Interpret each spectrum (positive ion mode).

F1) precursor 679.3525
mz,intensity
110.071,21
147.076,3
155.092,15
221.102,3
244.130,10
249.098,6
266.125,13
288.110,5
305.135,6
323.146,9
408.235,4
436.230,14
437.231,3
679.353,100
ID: C29H47N10O9+; most likely C29H46N10O9 as [M+H]+. No structure assigned. Estimated probability 0.98. It comes off at 0.7 min.
Ranked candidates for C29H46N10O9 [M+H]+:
CC(C)CC(NC(=O)CNC(=O)C(CCC(N)=O)NC(=O)C(N)Cc1cnc[nH]1)C(=O)N1CCCC1C(=O)NC(CCC(N)=O)C(=O)O, p=0.30
CCC(C)C(NC(=O)CNC(=O)C(CCC(N)=O)NC(=O)C(N)Cc1cnc[nH]1)C(=O)N1CCCC1C(=O)NC(CCC(N)=O)C(=O)O (in silico), p=0.05
none of these, p=0.65
Annotated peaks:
110.071 C5H8N3+
147.076 C5H11N2O3+
155.092 C6H11N4O+
679.353 precursor

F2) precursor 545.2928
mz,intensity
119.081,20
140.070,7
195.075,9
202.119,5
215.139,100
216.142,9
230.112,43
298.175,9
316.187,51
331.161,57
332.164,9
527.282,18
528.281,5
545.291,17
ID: C23H41N6O9+; most likely C23H40N6O9 as [M+H]+. No structure assigned. Estimated probability 0.97. It comes off at 0.9 min.
Ranked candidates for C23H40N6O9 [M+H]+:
CC(C)C(NC(=O)C1CCCN1C(=O)C(NC(=O)C(CCC(N)=O)NC(=O)C(N)C(C)O)C(C)O)C(=O)O (in silico), p=0.22
none of these, p=0.78
Annotated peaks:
119.081 C4H11N2O2+
140.070 C7H10NO2+
195.075 C9H11N2O3+
215.139 C10H19N2O3+
230.112 C9H16N3O4+
298.175 C14H24N3O4+
331.161 C13H23N4O6+
527.282 C23H39N6O8+
545.291 precursor

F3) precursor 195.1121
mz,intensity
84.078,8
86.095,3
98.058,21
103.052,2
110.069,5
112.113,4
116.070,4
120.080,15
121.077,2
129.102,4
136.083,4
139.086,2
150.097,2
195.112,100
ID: Composition C10H15N2O2+; not identified further. Estimated probability 0.99. It comes off at 0.9 min.
Annotated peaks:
86.095 C5H12N+
98.058 C5H8NO+
103.052 C8H7+
112.113 C7H14N+
116.070 C5H10NO2+
120.080 C8H10N+
121.077 C7H9N2+
129.102 C6H13N2O+
139.086 C7H11N2O+
195.112 precursor

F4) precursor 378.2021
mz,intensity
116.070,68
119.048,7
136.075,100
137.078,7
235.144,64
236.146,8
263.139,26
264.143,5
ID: Composition C19H28N3O5+; not identified further. Estimated probability 1.00. It comes off at 1.1 min.
Annotated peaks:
116.070 C5H10NO2+
119.048 C8H7O+
136.075 C8H10NO+
235.144 C13H19N2O2+
263.139 C14H19N2O3+

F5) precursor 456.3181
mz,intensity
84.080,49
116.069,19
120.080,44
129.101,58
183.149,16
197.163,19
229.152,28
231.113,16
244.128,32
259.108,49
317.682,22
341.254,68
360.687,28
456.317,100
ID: C22H42N5O5+; most likely C22H41N5O5 as [M+H]+. No structure assigned. Estimated probability 0.93. It comes off at 1.2 min.
Ranked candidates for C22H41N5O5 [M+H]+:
CC(C)CC(NC(=O)C(NC(=O)C(N)CCCCN)C(C)C)C(=O)N1CCCC1C(=O)O (in silico), p=0.09
CCC(C)C(NC(=O)C(NC(=O)C(N)CCCCN)C(C)C)C(=O)N1CCCC1C(=O)O (in silico), p=0.03
none of these, p=0.88
Annotated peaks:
84.080 C5H10N+
116.069 C5H10NO2+
120.080 C8H10N+
129.101 C6H13N2O+
183.149 C10H19N2O+
197.163 C11H21N2O+
229.152 C11H21N2O3+
231.113 C13H15N2O2+
244.128 C10H18N3O4+
341.254 C17H33N4O3+
456.317 precursor

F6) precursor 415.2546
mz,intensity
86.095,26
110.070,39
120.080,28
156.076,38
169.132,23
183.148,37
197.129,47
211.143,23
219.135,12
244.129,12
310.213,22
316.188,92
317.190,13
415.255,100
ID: C19H35N4O6+; most likely C19H34N4O6 as [M+H]+. No structure assigned. Estimated probability 0.99. It comes off at 1.2 min.
Ranked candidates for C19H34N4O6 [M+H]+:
CC(C)CC(NC(=O)C1CCCN1C(=O)C(N)C(C)C)C(=O)NC(CO)C(=O)O (in silico), p=0.06
CCC(C)C(NC(=O)C1CCCN1C(=O)C(N)C(C)C)C(=O)NC(CO)C(=O)O (in silico), p=0.04
none of these, p=0.90
Annotated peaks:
86.095 C5H12N+
110.070 C5H8N3+
120.080 C8H10N+
156.076 C6H10N3O2+
169.132 C9H17N2O+
183.148 C10H19N2O+
197.129 C10H17N2O2+
211.143 C11H19N2O2+
310.213 C16H28N3O3+
415.255 precursor

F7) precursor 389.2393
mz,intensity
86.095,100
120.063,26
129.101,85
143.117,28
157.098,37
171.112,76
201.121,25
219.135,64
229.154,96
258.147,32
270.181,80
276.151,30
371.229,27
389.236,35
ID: C17H33N4O6+; most likely C17H32N4O6 as [M+H]+. No structure assigned. Estimated probability 0.97. It comes off at 1.2 min.
Annotated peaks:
86.095 C5H12N+
129.101 C6H13N2O+
143.117 C7H15N2O+
157.098 C7H13N2O2+
171.112 C8H15N2O2+
201.121 C9H17N2O3+
219.135 C14H19O2+
229.154 C11H21N2O3+
258.147 C16H20NO2+
270.181 C13H24N3O3+
276.151 C11H22N3O5+
371.229 C17H31N4O5+
389.236 precursor

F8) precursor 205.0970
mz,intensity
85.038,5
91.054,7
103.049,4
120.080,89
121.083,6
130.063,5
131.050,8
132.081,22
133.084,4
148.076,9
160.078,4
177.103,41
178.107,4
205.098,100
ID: Not annotated. It comes off at 1.3 min.

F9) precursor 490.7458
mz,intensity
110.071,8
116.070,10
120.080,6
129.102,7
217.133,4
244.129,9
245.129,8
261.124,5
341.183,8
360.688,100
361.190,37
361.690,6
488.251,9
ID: Not annotated. It comes off at 1.3 min.

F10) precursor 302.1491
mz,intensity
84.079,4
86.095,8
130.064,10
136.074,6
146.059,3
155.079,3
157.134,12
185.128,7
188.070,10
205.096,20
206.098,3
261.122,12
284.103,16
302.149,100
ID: Composition C16H20N3O3+; not identified further. Estimated probability 0.99. It comes off at 1.4 min.
Annotated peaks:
84.079 C5H10N+
86.095 C5H12N+
130.064 C9H8N+
136.074 C8H10NO+
146.059 C9H8NO+
155.079 C7H11N2O2+
188.070 C11H10NO2+
205.096 C11H13N2O2+
261.122 C14H17N2O3+
302.149 precursor

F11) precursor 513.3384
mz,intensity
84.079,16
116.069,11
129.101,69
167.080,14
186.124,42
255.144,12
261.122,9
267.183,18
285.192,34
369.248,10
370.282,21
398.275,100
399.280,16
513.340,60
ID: C24H45N6O6+; most likely C24H44N6O6 as [M+H]+. No structure assigned. Estimated probability 0.99. It comes off at 1.4 min.
Annotated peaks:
84.079 C5H10N+
116.069 C5H10NO2+
129.101 C6H13N2O+
167.080 C8H11N2O2+
255.144 C11H19N4O3+
261.122 C14H17N2O3+
285.192 C13H25N4O3+
398.275 C19H36N5O4+
513.340 precursor

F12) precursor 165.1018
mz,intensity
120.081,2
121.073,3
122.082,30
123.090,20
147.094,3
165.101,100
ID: C9H13N2O+; most likely C9H12N2O as [M+H]+. No structure assigned. Estimated probability 0.99. It comes off at 1.9 min.
Annotated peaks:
120.081 C8H10N+
123.090 C7H11N2+
165.101 precursor

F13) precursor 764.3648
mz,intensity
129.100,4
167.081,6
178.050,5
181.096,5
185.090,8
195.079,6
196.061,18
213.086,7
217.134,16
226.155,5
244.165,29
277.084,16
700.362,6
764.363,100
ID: C35H54N7O10S+; most likely C35H53N7O10S as [M+H]+. No structure assigned. Likely class: Polypeptides. Estimated probability 0.92. It comes off at 2.1 min.
Ranked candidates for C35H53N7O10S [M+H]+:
CS(=O)CCC(NC(=O)C(N)CCC(=O)O)C(=O)N1CCCC1C(=O)NC(Cc1ccccc1)C(=O)N1CCCC1C(=O)NC(CCCCN)C(=O)O (in silico), p=0.23
none of these, p=0.77
Annotated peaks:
167.081 C8H11N2O2+
181.096 C9H13N2O2+
185.090 C8H13N2O3+
226.155 C11H20N3O2+
244.165 C11H22N3O3+

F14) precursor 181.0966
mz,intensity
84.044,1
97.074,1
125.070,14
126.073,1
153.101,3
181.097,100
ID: Composition C9H13N2O2+; not identified further. Estimated probability 1.00. It comes off at 2.1 min.
Annotated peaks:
84.044 C4H6NO+
125.070 C6H9N2O+
153.101 C8H13N2O+
181.097 precursor

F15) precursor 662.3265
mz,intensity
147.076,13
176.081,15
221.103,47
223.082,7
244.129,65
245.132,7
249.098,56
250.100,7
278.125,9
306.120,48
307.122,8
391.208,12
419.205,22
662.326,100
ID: C29H44N9O9+; most likely C29H43N9O9 as [M+H]+. No structure assigned. Estimated probability 0.96. It comes off at 2.2 min.
Ranked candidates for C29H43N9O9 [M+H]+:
CC(C)CC(NC(=O)CNC(=O)C(Cc1cnc[nH]1)NC(=O)C1CCC(=O)N1)C(=O)N1CCCC1C(=O)NC(CCC(N)=O)C(=O)O (in silico), p=0.12
CCC(C)C(NC(=O)CNC(=O)C(Cc1cnc[nH]1)NC(=O)C1CCC(=O)N1)C(=O)N1CCCC1C(=O)NC(CCC(N)=O)C(=O)O (in silico), p=0.09
none of these, p=0.79
Annotated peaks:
147.076 C5H11N2O3+
176.081 C9H10N3O+
221.103 C10H13N4O2+
223.082 C9H11N4O3+
662.326 precursor

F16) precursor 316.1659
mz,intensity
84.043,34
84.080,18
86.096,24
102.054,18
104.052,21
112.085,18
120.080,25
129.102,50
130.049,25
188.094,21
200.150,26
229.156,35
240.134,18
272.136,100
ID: Level 4: C17H21N3O3 | [M+H]+. It comes off at 2.3 min.
Annotated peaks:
84.043 C4H6NO+
84.080 C5H10N+
86.096 C5H12N+
102.054 C4H8NO2+
112.085 C5H10N3+
120.080 C8H10N+
129.102 C6H13N2O+
130.049 C5H8NO3+
240.134 C11H18N3O3+
272.136 C15H18N3O2+

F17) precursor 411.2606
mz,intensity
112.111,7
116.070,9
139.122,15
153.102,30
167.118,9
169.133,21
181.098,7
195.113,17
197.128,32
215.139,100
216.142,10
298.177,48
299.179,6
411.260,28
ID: C20H35N4O5+; most likely C20H34N4O5 as [M+H]+. No structure assigned. Estimated probability 0.93. It comes off at 2.4 min.
Annotated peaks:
112.111 C7H14N+
116.070 C5H10NO2+
139.122 C8H15N2+
153.102 C8H13N2O+
167.118 C9H15N2O+
169.133 C9H17N2O+
181.098 C9H13N2O2+
195.113 C10H15N2O2+
197.128 C10H17N2O2+
215.139 C10H19N2O3+
411.260 precursor

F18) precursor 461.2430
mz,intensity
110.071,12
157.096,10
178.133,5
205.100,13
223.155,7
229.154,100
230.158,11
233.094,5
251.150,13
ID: Composition C20H37N4O6S+; not identified further. Estimated probability 1.00. It comes off at 2.4 min.
Annotated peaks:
110.071 C5H8N3+
157.096 C7H13N2O2+
178.133 C10H16N3+
229.154 C11H21N2O3+

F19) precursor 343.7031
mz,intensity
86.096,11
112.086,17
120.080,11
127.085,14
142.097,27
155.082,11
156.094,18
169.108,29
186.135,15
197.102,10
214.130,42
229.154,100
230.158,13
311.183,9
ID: No confident match or formula. It comes off at 2.5 min.

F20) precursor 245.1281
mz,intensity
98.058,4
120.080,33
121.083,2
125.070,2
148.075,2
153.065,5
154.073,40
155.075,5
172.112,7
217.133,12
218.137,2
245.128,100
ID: Composition C14H17N2O2+; not identified further. Estimated probability 1.00. It comes off at 2.5 min.
Annotated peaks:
98.058 C5H8NO+
120.080 C8H10N+
125.070 C6H9N2O+
148.075 C9H10NO+
153.065 C7H9N2O2+
172.112 C12H14N+
217.133 C13H17N2O+
245.128 precursor

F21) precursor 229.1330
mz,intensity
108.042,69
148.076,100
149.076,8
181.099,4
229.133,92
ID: C14H17N2O+; most likely C14H16N2O as [M+H]+. No structure assigned. Estimated probability 0.97. It comes off at 3.0 min.
Annotated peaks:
108.042 C6H6NO+
148.076 C9H10NO+
229.133 precursor

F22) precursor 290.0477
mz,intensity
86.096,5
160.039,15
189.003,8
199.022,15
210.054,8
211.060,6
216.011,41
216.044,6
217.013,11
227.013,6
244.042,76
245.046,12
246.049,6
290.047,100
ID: C14H12NO4S+; most likely C14H11NO4S as [M+H]+. No structure assigned. Estimated probability 0.95. It comes off at 3.1 min.
Ranked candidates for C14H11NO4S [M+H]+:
O=C1C2=C(SCCC(C(=O)O)N2)C(=O)c2ccccc21 (in silico), p=0.20
none of these, p=0.80
Annotated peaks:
160.039 C9H6NO2+
199.022 C12H7OS+
210.054 C13H8NO2+
216.011 C11H6NO2S+
227.013 C13H7O2S+
244.042 C13H10NO2S+
290.047 precursor

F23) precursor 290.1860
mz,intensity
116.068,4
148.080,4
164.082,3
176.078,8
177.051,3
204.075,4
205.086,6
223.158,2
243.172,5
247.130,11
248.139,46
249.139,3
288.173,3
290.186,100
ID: Composition C16H24N3O2+; not identified further. Estimated probability 0.93. It comes off at 3.2 min.
Annotated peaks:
204.075 C10H10N3O2+
248.139 C13H18N3O2+
290.186 precursor

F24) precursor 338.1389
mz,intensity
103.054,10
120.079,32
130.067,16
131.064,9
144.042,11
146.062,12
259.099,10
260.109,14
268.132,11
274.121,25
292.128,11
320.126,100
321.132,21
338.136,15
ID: Composition C20H20NO4+; not identified further. Estimated probability 0.98. It comes off at 3.3 min.
Annotated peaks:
103.054 C8H7+
120.079 C8H10N+
144.042 C9H6NO+
268.132 C17H18NO2+
274.121 C19H16NO+
292.128 C19H18NO2+
320.126 C20H18NO3+
338.136 precursor

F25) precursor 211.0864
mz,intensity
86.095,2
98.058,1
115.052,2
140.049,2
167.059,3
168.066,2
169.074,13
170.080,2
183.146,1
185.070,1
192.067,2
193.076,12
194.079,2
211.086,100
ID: Composition C13H11N2O+; not identified further. Likely class: Harmala alkaloids. Estimated probability 1.00. It comes off at 3.3 min.
Annotated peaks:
115.052 C9H7+
140.049 C10H6N+
167.059 C11H7N2+
169.074 C11H9N2+
185.070 C11H9N2O+
193.076 C13H9N2+
211.086 precursor

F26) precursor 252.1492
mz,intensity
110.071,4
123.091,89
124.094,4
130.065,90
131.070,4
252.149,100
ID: C16H18N3+; most likely C16H17N3 as [M+H]+. No structure assigned. Estimated probability 0.98. It comes off at 3.4 min.
Annotated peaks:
110.071 C5H8N3+
123.091 C7H11N2+
130.065 C9H8N+
252.149 precursor

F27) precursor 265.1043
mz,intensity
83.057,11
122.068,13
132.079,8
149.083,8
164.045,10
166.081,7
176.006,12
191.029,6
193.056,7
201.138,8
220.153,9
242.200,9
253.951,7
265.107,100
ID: Unassigned. It comes off at 3.4 min.

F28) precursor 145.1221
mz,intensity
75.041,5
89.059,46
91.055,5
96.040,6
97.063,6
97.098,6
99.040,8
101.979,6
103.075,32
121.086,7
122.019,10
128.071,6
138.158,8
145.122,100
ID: C8H17O2+; most likely C8H16O2 as [M+H]+. No structure assigned. Estimated probability 0.91. It comes off at 3.5 min.
Ranked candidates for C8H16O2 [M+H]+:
octanoate, CCCCCCCC(=O)O, p=0.32
Hexyl acetate, CCCCCCOC(C)=O, p=0.16
Methyl heptanoate, CCCCCCC(=O)OC, p=0.12
Isobutyl butyrate, CCCC(=O)OCC(C)C, p=0.07
none of these, p=0.33
Annotated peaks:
97.063 C6H9O+
103.075 C5H11O2+
145.122 precursor

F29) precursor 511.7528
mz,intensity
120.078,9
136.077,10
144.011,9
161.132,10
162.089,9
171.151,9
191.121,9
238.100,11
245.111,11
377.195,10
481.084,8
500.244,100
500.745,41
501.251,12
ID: No confident match or formula. It comes off at 3.6 min.

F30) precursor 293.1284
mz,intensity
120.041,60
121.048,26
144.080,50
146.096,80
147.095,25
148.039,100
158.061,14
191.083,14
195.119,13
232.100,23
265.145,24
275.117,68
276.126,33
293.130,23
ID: C18H17N2O2+; most likely C18H16N2O2 as [M+H]+. No structure assigned. Estimated probability 0.91. It comes off at 3.6 min.
Ranked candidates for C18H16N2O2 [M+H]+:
Blebbistatin, Cc1ccc2c(c1)C(=O)C1(O)CCN(c3ccccc3)C1=N2, p=0.20
3-[(1,2-dimethylindol-3-yl)methylideneamino]benzoic acid, Cc1c(C=Nc2cccc(C(=O)O)c2)c2ccccc2n1C, p=0.04
none of these, p=0.76
Annotated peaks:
144.080 C10H10N+
146.096 C10H12N+
148.039 C8H6NO2+
191.083 C15H11+
275.117 C18H15N2O+
293.130 precursor

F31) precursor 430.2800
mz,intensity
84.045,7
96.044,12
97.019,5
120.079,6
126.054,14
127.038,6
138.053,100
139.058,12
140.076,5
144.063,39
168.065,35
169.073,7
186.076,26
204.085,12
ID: Composition C22H40NO7+; not identified further. Estimated probability 0.99. It comes off at 3.7 min.
Ranked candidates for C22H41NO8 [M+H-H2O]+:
CCCCCCCCCCCC(O)CC(=O)OC1C(O)C(CO)OC(O)C1NC(C)=O, p=0.09
none of these, p=0.91
Annotated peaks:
84.045 C4H6NO+
96.044 C5H6NO+
120.079 C8H10N+
126.054 C6H8NO2+
127.038 C6H7O3+
138.053 C7H8NO2+
144.063 C6H10NO3+
168.065 C8H10NO3+
186.076 C8H12NO4+
204.085 C8H14NO5+

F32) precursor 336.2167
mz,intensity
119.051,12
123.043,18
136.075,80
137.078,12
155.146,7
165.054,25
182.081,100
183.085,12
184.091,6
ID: C19H29NO4, [M+H]+: C10:0 N-Acyl Tyrosine or an isomer (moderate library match). CCCCCCCCCC(=O)NC(Cc1ccc(O)cc1)C(=O)O. It comes off at 3.8 min.
Annotated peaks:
123.043 C7H7O2+
136.075 C8H10NO+
165.054 C9H9O3+
182.081 C9H12NO3+

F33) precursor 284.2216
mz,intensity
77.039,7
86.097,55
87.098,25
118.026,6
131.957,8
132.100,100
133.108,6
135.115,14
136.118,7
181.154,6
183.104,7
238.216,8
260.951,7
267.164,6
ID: C16H30NO3+; most likely C16H29NO3 as [M+H]+. No structure assigned. Likely class: Carboxylic acids and derivatives. Estimated probability 0.95. It comes off at 4.1 min.
Annotated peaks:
77.039 C6H5+
86.097 C5H12N+
132.100 C6H14NO2+
135.115 C10H15+
238.216 C15H28NO+

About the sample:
Sample origin: Escherichia coli
Mass spectrometer: maXis 4G
Material: culture supernatant
Extract: solid-phase extraction, methanol eluate
Medium: tryptic soy broth
Project: AMG Bloom Attack
Repository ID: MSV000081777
